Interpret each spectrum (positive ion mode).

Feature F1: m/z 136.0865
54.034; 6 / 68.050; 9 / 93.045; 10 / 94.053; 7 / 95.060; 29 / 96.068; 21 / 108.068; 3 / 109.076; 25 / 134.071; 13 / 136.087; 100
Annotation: Assigned ions: 109.076 C6H9N2+, 95.060 C5H7N2+. The ion is C7H10N3+. Estimated probability 1.00. Retention 689 s.

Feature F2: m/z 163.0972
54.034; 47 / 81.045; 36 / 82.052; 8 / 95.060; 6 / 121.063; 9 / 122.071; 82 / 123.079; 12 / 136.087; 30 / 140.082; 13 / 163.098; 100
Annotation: Fragments: 136.087 C7H10N3+, 122.071 C6H8N3+, 81.045 C4H5N2+, 54.034 C3H4N+. The ion is C8H11N4+. Estimated probability 1.00. Retention 691 s.

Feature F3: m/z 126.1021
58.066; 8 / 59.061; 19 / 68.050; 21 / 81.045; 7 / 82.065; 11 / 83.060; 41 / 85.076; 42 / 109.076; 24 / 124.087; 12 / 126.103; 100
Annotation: Main product ions: 109.076 C6H9N2+, 85.076 C4H9N2+, 83.060 C4H7N2+. The ion is C6H12N3+. Estimated probability 1.00. Retention 691 s.

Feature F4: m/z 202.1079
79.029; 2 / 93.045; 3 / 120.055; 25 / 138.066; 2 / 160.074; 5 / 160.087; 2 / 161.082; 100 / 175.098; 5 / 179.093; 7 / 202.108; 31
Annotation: Assigned ions: 161.082 C8H9N4+, 120.055 C6H6N3+. The ion is C10H12N5+. Estimated probability 0.99. Retention 692 s.

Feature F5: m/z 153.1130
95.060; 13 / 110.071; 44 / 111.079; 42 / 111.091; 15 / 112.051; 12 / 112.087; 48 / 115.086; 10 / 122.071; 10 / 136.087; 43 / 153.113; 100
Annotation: The ion is C7H13N4+. Estimated probability 1.00. Retention 692 s.

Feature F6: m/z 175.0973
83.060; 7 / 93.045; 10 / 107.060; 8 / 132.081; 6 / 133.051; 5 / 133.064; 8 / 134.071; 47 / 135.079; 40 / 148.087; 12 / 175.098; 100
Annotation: Assigned ions: 148.087 C8H10N3+, 134.071 C7H8N3+. The ion is C9H11N4+. Estimated probability 1.00. Retention 692 s.

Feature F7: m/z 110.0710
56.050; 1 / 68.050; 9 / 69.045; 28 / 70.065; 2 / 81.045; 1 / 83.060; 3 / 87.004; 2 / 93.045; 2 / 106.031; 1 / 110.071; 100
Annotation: The ion is C5H8N3+. Estimated probability 1.00. Retention 693 s.

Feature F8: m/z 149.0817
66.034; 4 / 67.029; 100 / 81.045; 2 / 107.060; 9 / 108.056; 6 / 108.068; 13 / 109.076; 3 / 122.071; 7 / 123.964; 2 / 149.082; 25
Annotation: The ion is C7H9N4+. Estimated probability 1.00. Retention 693 s.

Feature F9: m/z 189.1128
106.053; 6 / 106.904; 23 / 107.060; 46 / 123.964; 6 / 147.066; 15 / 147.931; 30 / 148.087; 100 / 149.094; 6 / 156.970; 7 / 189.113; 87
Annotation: The ion is C10H13N4+. Estimated probability 0.91. Retention 693 s.

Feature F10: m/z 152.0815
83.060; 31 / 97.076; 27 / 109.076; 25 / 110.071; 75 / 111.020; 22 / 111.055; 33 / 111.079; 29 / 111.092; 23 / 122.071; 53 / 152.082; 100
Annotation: The ion is C7H10N3O+. Estimated probability 0.94. Retention 694 s.

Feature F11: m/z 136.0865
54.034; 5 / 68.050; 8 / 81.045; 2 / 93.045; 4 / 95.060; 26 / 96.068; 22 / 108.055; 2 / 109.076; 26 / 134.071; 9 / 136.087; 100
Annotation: The ion is C7H10N3+. Estimated probability 1.00. Retention 696 s.

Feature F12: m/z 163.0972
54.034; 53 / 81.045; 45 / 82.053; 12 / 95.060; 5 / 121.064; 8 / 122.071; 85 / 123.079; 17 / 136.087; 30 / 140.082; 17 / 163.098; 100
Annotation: Peaks explained: 122.071 C6H8N3+, 54.034 C3H4N+. The ion is C8H11N4+. Estimated probability 1.00. Retention 697 s.

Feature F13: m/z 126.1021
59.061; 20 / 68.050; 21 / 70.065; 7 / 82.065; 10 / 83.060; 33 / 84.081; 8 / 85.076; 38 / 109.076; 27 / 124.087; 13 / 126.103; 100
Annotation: Fragments: 109.076 C6H9N2+, 85.076 C4H9N2+, 83.060 C4H7N2+. The ion is C6H12N3+. Estimated probability 1.00. Retention 697 s.

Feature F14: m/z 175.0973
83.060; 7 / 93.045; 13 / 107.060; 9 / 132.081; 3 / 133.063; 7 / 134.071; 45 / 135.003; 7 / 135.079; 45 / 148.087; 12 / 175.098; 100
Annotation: The ion is C9H11N4+. Estimated probability 1.00. Retention 698 s.

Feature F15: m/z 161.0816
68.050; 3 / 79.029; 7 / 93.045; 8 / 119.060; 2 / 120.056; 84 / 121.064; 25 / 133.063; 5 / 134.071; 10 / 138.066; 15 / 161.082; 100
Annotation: The ion is C8H9N4+. Estimated probability 1.00. Retention 698 s.

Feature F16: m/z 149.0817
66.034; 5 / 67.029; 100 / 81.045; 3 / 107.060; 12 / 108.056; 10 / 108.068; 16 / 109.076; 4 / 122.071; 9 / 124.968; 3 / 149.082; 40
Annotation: The ion is C7H9N4+. Estimated probability 1.00. Retention 699 s.

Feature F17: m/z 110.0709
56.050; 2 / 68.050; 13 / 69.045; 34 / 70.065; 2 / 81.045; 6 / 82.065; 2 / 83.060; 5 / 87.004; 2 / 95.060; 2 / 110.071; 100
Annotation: Main product ions: 69.045 C3H5N2+, 68.050 C4H6N+. The ion is C5H8N3+. Estimated probability 1.00. Retention 699 s.

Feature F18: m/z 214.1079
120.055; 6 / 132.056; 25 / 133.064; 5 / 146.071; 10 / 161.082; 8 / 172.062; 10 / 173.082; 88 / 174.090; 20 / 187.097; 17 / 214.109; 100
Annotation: The ion is C11H12N5+. Estimated probability 1.00. Retention 699 s.

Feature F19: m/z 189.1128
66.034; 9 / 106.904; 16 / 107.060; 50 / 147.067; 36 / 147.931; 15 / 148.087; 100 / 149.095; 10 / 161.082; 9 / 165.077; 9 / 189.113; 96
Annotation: The ion is C10H13N4+. Estimated probability 0.91. Retention 700 s.

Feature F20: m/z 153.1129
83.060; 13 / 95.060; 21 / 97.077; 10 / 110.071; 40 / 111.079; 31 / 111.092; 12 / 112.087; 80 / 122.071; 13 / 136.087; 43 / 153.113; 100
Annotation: The ion is C7H13N4+. Estimated probability 1.00. Retention 701 s.

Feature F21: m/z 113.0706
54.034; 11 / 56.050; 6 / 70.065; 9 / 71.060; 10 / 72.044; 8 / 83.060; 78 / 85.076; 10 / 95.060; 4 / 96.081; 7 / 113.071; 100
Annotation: The ion is C5H9N2O+. Estimated probability 1.00. Retention 701 s.

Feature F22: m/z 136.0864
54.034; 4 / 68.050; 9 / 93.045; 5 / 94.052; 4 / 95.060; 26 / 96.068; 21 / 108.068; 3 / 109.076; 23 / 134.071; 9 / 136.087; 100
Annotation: The ion is C7H10N3+. Estimated probability 1.00. Retention 702 s.

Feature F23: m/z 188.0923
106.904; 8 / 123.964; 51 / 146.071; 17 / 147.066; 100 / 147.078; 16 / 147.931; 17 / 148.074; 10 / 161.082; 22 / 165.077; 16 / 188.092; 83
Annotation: Main product ions: 161.082 C8H9N4+, 147.066 C7H7N4+. The ion is C9H10N5+. Estimated probability 0.99. Retention 703 s.

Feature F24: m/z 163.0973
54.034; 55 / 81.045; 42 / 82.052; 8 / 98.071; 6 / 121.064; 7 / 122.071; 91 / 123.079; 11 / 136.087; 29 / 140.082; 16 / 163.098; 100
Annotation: Assigned ions: 136.087 C7H10N3+, 122.071 C6H8N3+, 98.071 C4H8N3+, 81.045 C4H5N2+, 54.034 C3H4N+. The ion is C8H11N4+. Estimated probability 1.00. Retention 703 s.

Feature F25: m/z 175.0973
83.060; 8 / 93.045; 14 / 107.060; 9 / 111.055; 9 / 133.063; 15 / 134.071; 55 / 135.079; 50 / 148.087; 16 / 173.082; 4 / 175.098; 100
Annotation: Main product ions: 148.087 C8H10N3+, 134.071 C7H8N3+, 93.045 C5H5N2+. The ion is C9H11N4+. Estimated probability 1.00. Retention 703 s.

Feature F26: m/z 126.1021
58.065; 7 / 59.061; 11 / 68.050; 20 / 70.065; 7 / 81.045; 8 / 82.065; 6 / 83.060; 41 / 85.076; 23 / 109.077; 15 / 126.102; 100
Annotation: The ion is C6H12N3+. Estimated probability 1.00. Retention 703 s.

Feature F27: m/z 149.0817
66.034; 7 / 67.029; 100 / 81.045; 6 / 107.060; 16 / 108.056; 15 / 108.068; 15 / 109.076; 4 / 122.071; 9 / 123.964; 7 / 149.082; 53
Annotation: Fragment formulas: 107.060 C6H7N2+, 67.029 C3H3N2+. The ion is C7H9N4+. Estimated probability 1.00. Retention 704 s.

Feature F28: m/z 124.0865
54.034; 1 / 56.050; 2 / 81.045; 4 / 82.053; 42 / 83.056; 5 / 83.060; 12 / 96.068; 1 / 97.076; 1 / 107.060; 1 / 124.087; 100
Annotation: Fragment formulas: 83.060 C4H7N2+, 81.045 C4H5N2+. The ion is C6H10N3+. Estimated probability 1.00. Retention 706 s.

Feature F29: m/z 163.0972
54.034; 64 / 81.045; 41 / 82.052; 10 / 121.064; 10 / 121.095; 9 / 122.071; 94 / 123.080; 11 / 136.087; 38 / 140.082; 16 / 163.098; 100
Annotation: Fragment formulas: 122.071 C6H8N3+, 54.034 C3H4N+. The ion is C8H11N4+. Estimated probability 1.00. Retention 709 s.

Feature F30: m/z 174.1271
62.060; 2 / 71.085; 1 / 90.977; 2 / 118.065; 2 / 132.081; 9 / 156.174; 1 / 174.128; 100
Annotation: Main product ions: 132.081 C9H10N+, 118.065 C8H8N+, 71.085 C5H11+. Ion C12H16N+, likely [M+H]+ of C12H15N; structure open. Estimated probability 0.99. Retention 709 s.

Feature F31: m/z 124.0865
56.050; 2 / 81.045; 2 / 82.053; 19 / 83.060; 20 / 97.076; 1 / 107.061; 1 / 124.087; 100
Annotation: Peaks explained: 83.060 C4H7N2+, 56.050 C3H6N+. The ion is C6H10N3+. Estimated probability 1.00. Retention 712 s.

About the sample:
Source: Elephas maximus
Acquired on: Q Exactive
Method: LC-MS/MS, Q Exactive, DDA
Extract: 50% methanol
Material: feces
Project: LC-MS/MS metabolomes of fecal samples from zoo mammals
Keywords: Feces
